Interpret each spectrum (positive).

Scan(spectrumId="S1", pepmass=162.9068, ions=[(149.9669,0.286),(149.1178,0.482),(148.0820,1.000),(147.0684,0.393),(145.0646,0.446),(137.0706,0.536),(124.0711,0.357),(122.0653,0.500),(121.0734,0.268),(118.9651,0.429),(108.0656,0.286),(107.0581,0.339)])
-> Not annotated. Elutes at 544 s.

Scan(spectrumId="S2", pepmass=651.3707, charge="1+", ions=[(440.2500,0.039),(408.2491,0.052),(326.2055,0.034),(309.1808,0.154),(245.1317,0.104),(244.1287,1.000,"C10H18N3O4+"),(230.1137,0.047,"C9H16N3O4+"),(229.1553,0.078,"C11H21N2O3+"),(227.1007,0.036),(215.1400,0.045,"C10H19N2O3+"),(147.0776,0.079,"C5H11N2O3+")])
-> Ion C31H51N6O9+, likely [M+H]+ of C31H50N6O9; structure open. Elutes at 184 s.

Scan(spectrumId="S3", pepmass=247.1667, charge="1+", ions=[(247.1639,0.108,"precursor"),(240.8845,0.044),(218.1405,0.053,"C11H16N5+ (CH3N lost)"),(209.0990,0.044),(206.1404,0.069,"C10H16N5+ (C2H3N lost)"),(181.9746,0.043),(166.1189,0.043),(126.0922,0.038),(125.0834,0.051,"C5H9N4+"),(124.0867,1.000,"C6H10N3+"),(119.9552,0.034),(107.9687,0.097),(107.0572,0.038),(83.0601,0.100,"C4H7N2+")])
-> Ion formula C12H19N6+; adduct and structure open. Elutes at 499 s.

Scan(spectrumId="S4", pepmass=166.0977, charge="1+", ions=[(166.0970,1.000,"precursor"),(150.0715,0.052),(148.0865,0.060,"C8H10N3+ (H2O lost)"),(133.0765,0.030),(125.0775,0.086),(124.0858,0.975,"C6H10N3+ (C2H2O lost)"),(120.0790,0.045),(84.0449,0.118,"C4H6NO+ (C4H6N2 lost)")])
-> Ion C8H12N3O+, likely [M+H]+ of C8H11N3O; structure open. Likely class: Organonitrogen compounds. Elutes at 546 s.
Possible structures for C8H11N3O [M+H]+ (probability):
N-(4,6-dimethylpyrimidin-2-yl)acetamide, CC(=O)Nc1nc(C)cc(C)n1 0.05
N-(2,5-dimethylpyrimidin-4-yl)acetamide, CC(=O)Nc1nc(C)ncc1C (in silico) 0.05
something else 0.90

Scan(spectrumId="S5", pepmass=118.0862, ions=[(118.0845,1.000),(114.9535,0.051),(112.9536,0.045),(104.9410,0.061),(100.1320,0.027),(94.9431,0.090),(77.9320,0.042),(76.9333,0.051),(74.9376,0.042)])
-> No confident match or formula. Elutes at 413 s.

Scan(spectrumId="S6", pepmass=576.3497, charge="1+", ions=[(576.3517,1.000,"precursor"),(461.2892,0.366),(439.2884,0.245,"C22H39N4O5+"),(326.2036,0.572),(251.1473,0.747),(223.1532,0.690),(211.1433,0.605,"C11H19N2O2+"),(183.1494,0.623,"C10H19N2O+"),(178.1311,0.315),(138.0709,0.104),(129.0992,0.121),(116.0707,0.194,"C5H10NO2+"),(111.0736,0.228),(110.0705,0.952,"C5H8N3+")])
-> Ion C28H46N7O6+, likely [M+H]+ of C28H45N7O6; structure open. Likely class: Polypeptides. Elutes at 672 s.
Possible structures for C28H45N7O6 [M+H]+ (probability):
CC(C)CC(NC(=O)C1CCCN1C(=O)C(CC(C)C)NC(=O)C(N)Cc1cnc[nH]1)C(=O)N1CCCC1C(=O)O 0.13
CCC(C)C(NC(=O)C1CCCN1C(=O)C(NC(=O)C(N)Cc1cnc[nH]1)C(C)CC)C(=O)N1CCCC1C(=O)O (in silico) 0.04
CCC(C)C(NC(=O)C(N)Cc1cnc[nH]1)C(=O)N1CCCC1C(=O)NC(CC(C)C)C(=O)N1CCCC1C(=O)O (in silico) 0.03
something else 0.80

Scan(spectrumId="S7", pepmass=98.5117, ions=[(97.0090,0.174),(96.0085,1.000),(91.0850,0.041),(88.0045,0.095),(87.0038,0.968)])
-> No confident match or formula. Elutes at 680 s.

Scan(spectrumId="S8", pepmass=264.1590, charge="1+", ions=[(252.8287,0.030),(167.0879,0.103),(166.0857,1.000,"C9H12NO2+ (*NC(Cc1ccccc1)C(=O)O)"),(120.0806,0.769,"C8H10N+ phenylalanine immonium"),(103.0536,0.031,"C8H7+"),(99.0795,0.134,"C6H11O+ (*C(=O)CCCCC)")])
-> Neutral formula C15H21NO3 ([M+H]+); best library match Phe-C6:0, SMILES CCCCCC(=O)NC(Cc1ccccc1)C(=O)O. Elutes at 199 s.

Scan(spectrumId="S9", pepmass=292.1901, charge="1+", ions=[(292.1893,0.039,"precursor"),(167.0876,0.110),(166.0863,0.927,"C9H12NO2+"),(149.0583,0.061,"C9H9O2+"),(127.1111,0.153,"C8H15O+"),(121.0815,0.062),(120.0795,1.000,"C8H10N+"),(109.1020,0.037,"C8H13+"),(91.0472,0.033)])
-> [M+H]+ of C17H25NO3. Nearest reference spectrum Phe-C8:0, C(CCCCC)CC(=O)NC(Cc1ccccc1)C(=O)O; the fit is partial, so an isomer is as likely. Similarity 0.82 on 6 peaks. Elutes at 232 s.

Scan(spectrumId="S10", pepmass=105.0693, charge="1+", ions=[(105.0700,1.000,"precursor"),(103.0576,0.042),(79.0549,0.110,"C6H7+ (C2H2 lost)")])
-> Ion formula C8H9+; adduct and structure open. Elutes at 459 s.
Possible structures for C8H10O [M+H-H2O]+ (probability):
1-Phenylethanol, CC(O)c1ccccc1 0.29
1-ethenylcyclohexa-2,4-dien-1-ol, C=CC1(O)C=CC=CC1 0.04
something else 0.67

Scan(spectrumId="S11", pepmass=105.0694, charge="1+", ions=[(105.0699,1.000,"precursor"),(103.0505,0.062),(98.0078,0.051),(79.0543,0.139,"C6H7+ (C2H2 lost)")])
-> Ion formula C8H9+; adduct and structure open. Elutes at 329 s.
Possible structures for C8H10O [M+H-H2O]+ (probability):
1-Phenylethanol, CC(O)c1ccccc1 0.20
3-methylbenzyl alcohol, Cc1cccc(CO)c1 0.07
2-Methylbenzyl alcohol, Cc1ccccc1CO 0.05
2-Phenylethanol, OCCc1ccccc1 0.04
4-Methylbenzyl alcohol, Cc1ccc(CO)cc1 0.03
something else 0.61

Scan(spectrumId="S12", pepmass=166.0977, charge="1+", ions=[(166.0966,0.623,"precursor"),(137.1124,0.032),(135.0932,0.059),(125.0823,0.181),(125.0635,0.045),(124.0860,1.000,"C6H10N3+ (C2H2O lost)"),(122.0658,0.052),(120.0789,0.117),(110.0957,0.034),(107.0682,0.045),(95.0615,0.072,"C5H7N2+ (C3H5NO lost)"),(85.0403,0.077,"C3H5N2O+ (C5H7N lost)"),(84.0457,0.050,"C4H6NO+ (C4H6N2 lost)")])
-> Ion C8H12N3O+, likely [M+H]+ of C8H11N3O; structure open. Elutes at 706 s.

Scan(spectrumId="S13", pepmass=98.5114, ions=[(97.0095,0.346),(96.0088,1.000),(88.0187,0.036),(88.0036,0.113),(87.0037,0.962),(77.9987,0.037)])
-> Unassigned. Elutes at 605 s.

Scan(spectrumId="S14", pepmass=230.1750, charge="1+", ions=[(184.1703,0.097,"C11H22NO+ (CH2O2 lost)"),(184.1339,0.033),(181.0968,0.058),(133.1059,0.043),(132.1008,1.000,"C6H14NO2+ (C6H10O lost)"),(99.0804,0.145,"C6H11O+"),(87.1003,0.056),(86.0967,0.773,"C5H12N+")])
-> Ion C12H24NO3+, likely [M+H]+ of C12H23NO3; structure open. Likely class: Carboxylic acids and derivatives. Elutes at 194 s.

Scan(spectrumId="S15", pepmass=255.0763, charge="1+", ions=[(255.0765,1.000,"precursor"),(237.0679,0.061),(228.0846,0.065),(228.0614,0.029),(227.0817,0.656,"C13H11N2O2+ (CO lost)"),(209.0719,0.172,"C13H9N2O+ (CH2O2 lost)"),(195.1135,0.028),(182.0745,0.056),(181.0771,0.284,"C12H9N2+ (C2H2O3 lost)"),(181.0496,0.038),(179.0602,0.034,"C12H7N2+ (C2H4O3 lost)"),(167.0945,0.026),(154.0644,0.089,"C11H8N+"),(128.0594,0.032)])
-> Ion C14H11N2O3+, likely [M+H]+ of C14H10N2O3; structure open. Elutes at 192 s.
Possible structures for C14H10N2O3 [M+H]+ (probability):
9H-Pyrido(3,4-b)indole-3-carboxylic acid, 1-acetyl-, CC(=O)c1nc(C(=O)O)cc2c1[nH]c1ccccc12 0.15
O=C(O)c1cc2c([nH]c3ccccc32)c(C=CO)n1 (in silico) 0.10
something else 0.75

Scan(spectrumId="S16", pepmass=258.2063, charge="1+", ions=[(212.2027,0.061),(133.1056,0.081),(132.1017,1.000,"C6H14NO2+"),(127.1111,0.177,"C8H15O+"),(109.0995,0.034),(86.0959,0.957,"C5H12N+")])
-> Ion C14H28NO3+, likely [M+H]+ of C14H27NO3; structure open. Elutes at 230 s.
Possible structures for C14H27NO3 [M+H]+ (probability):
Leu-C8:0, CCCCCCCC(=O)NC(CC(C)C)C(=O)O 0.14
3-methyl-2-(octanoylamino)pentanoic acid, CCCCCCCC(=O)NC(C(=O)O)C(C)CC (in silico) 0.06
something else 0.80

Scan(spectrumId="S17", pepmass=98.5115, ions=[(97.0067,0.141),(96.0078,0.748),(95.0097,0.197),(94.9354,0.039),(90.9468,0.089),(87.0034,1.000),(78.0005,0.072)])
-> No annotation. Elutes at 675 s.

Scan(spectrumId="S18", pepmass=308.1855, charge="1+", ions=[(183.0860,0.118),(182.0802,1.000,"C9H12NO3+"),(166.0568,0.047),(165.0535,0.347,"C9H9O3+"),(147.0455,0.060),(137.0763,0.063),(136.0745,0.774,"C8H10NO+"),(127.1079,0.068),(123.0421,0.071,"C7H7O2+"),(119.0473,0.078,"C8H7O+")])
-> C17H25NO4, [M+H]+: Tyr-C8:0 or an isomer (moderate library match). c1cc(CC(NC(=O)CCCCCCC)C(=O)O)ccc1O. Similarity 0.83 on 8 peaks. Elutes at 196 s.

Scan(spectrumId="S19", pepmass=122.0956, charge="1+", ions=[(122.0965,0.266,"precursor"),(106.0722,0.040),(105.0696,1.000,"C8H9+ (NH3 lost)"),(104.0567,0.030),(79.0530,0.108,"C6H7+ (C2H5N lost)")])
-> Ion formula C8H12N+; adduct and structure open. Elutes at 198 s.

Scan(spectrumId="S20", pepmass=304.1544, charge="1+", ions=[(304.1521,0.415,"precursor"),(287.1489,0.092),(286.1446,0.542,"C17H20NO3+ (H2O lost)"),(258.1460,0.116,"C16H20NO2+ (CH2O2 lost)"),(234.1477,0.272,"C14H20NO2+ (C3H2O2 lost)"),(231.0877,0.160),(230.0807,1.000,"C13H12NO3+ (C4H10O lost)"),(192.1030,0.104,"C11H14NO2+"),(188.1413,0.346,"C13H18N+"),(186.0903,0.119,"C12H12NO+"),(171.0710,0.156),(132.0809,0.109,"C9H10N+"),(119.0703,0.102,"C5H11O3+"),(86.0986,0.085)])
-> Ion C17H22NO4+, likely [M+H]+ of C17H21NO4; structure open. Elutes at 186 s.

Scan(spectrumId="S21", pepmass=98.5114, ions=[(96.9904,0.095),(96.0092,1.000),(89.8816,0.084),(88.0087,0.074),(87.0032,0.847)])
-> Unknown. Elutes at 677 s.

Scan(spectrumId="S22", pepmass=318.2056, charge="1+", ions=[(252.1086,0.118),(251.0985,0.081),(246.1236,0.087),(220.0736,0.081),(213.9605,0.087),(213.0906,0.087),(204.9982,0.260),(177.1510,0.118),(167.0991,0.116),(166.0881,0.627),(166.0425,0.081),(140.0694,0.087,"C7H10NO2+"),(135.1154,0.110,"C10H15+"),(120.0815,1.000,"C8H10N+")])
-> Ion formula C19H28NO3+; adduct and structure open. Elutes at 253 s.

Scan(spectrumId="S23", pepmass=150.1027, charge="1+", ions=[(150.1010,1.000,"precursor"),(136.1033,0.052),(134.0712,0.049,"C7H8N3+ (CH4 lost)"),(133.0773,0.159,"C8H9N2+ (NH3 lost)"),(124.0997,0.080),(111.0833,0.073),(110.0696,0.156,"C5H8N3+ (C3H4 lost)"),(108.9029,0.049)])
-> Ion C8H12N3+, likely [M+H]+ of C8H11N3; structure open. Elutes at 584 s.
Possible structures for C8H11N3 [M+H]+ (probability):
N-[5-methyl-2-[(Z)-prop-1-enyl]pyrazol-3-yl]methanimine, C=Nc1cc(C)nn1C=CC 0.15
4-N-cyclopropylpyridine-3,4-diamine, Nc1cnccc1NC1CC1 0.06
N-[4-methyl-1-[(Z)-prop-1-enyl]imidazol-2-yl]methanimine, C=Nc1nc(C)cn1C=CC 0.06
something else 0.73

Scan(spectrumId="S24", pepmass=529.2646, charge="1+", ions=[(380.1630,0.090),(284.1084,0.084),(283.1078,0.634,"C16H15N2O3+"),(256.1174,0.189),(255.1122,1.000,"C15H15N2O2+"),(230.1606,0.046),(229.1542,0.469,"C11H21N2O3+"),(228.1210,0.127),(227.1171,0.805,"C14H15N2O+"),(155.0801,0.047,"C7H11N2O2+"),(131.0692,0.054),(130.0641,0.401,"C9H8N+"),(127.0860,0.050,"C6H11N2O+"),(116.0687,0.074)])
-> Ion formula C27H37N4O7+; adduct and structure open. This ion alone may not settle the call. Elutes at 183 s.

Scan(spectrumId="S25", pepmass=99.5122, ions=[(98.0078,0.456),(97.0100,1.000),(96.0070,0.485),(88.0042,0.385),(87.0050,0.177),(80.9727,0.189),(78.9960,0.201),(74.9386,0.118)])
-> No annotation. Elutes at 702 s.

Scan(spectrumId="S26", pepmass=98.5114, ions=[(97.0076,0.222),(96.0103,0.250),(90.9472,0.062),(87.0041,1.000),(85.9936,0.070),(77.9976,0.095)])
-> Not annotated. Elutes at 692 s.

Scan(spectrumId="S27", pepmass=122.0954, charge="1+", ions=[(122.0964,0.269,"precursor"),(106.0730,0.086),(105.0694,1.000,"C8H9+ (NH3 lost)")])
-> Ion formula C8H12N+; adduct and structure open. Elutes at 247 s.

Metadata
Study organism: Escherichia coli
Acquired on: maXis 4G
Sample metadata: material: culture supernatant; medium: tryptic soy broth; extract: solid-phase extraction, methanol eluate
Study: AMG Bloom Attack
Tags: bacteria, cultures, bloom
MassIVE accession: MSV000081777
